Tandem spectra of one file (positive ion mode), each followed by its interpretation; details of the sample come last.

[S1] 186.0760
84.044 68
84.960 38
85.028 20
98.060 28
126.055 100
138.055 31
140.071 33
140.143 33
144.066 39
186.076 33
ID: Composition C8H12NO4+; not identified further. Elutes at 6.3 min.
Peaks:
186.076 = C8H12NO4+ (precursor)
144.066 = C6H10NO3+ loss of C2H2O
140.071 = C7H10NO2+ loss of CH2O2
138.055 = C7H8NO2+ loss of CH4O2
126.055 = C6H8NO2+ loss of C2H4O2
98.060 = C5H8NO+ loss of C3H4O3
85.028 = C4H5O2+
84.044 = C4H6NO+

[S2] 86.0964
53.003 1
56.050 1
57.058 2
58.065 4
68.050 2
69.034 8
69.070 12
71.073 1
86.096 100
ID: Composition C5H12N+; not identified further. Possibly formed in the source. Elutes at 6.3 min.
Peaks:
86.096 = C5H12N+ (precursor)
69.070 = C5H9+ loss of NH3
58.065 = C3H8N+ loss of C2H4
56.050 = C3H6N+ loss of C2H6

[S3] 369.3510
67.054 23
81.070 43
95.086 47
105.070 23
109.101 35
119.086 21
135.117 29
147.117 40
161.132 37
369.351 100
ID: Composition C27H45+; not identified further. Likely class: Steroids and steroid derivatives. Elutes at 6.3 min.
Peaks:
369.351 = C27H45+ (precursor)
161.132 = C12H17+
147.117 = C11H15+
135.117 = C10H15+
119.086 = C9H11+
109.101 = C8H13+
105.070 = C8H9+
95.086 = C7H11+
81.070 = C6H9+
67.054 = C5H7+

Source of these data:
Source: Mus musculus
Instrument: Q Exactive
Study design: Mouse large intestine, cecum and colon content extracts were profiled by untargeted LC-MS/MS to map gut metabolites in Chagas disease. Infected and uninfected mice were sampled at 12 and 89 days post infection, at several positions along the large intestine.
Material: large intestine tissue
Treatment: Trypanosoma cruzi infection
Setting: 5 cm from anus
Method: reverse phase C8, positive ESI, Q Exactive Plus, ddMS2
Health: Chagas disease
Time: 12 days post infection
Dataset: Mice GIMap Large-Intestine Positive
Accession: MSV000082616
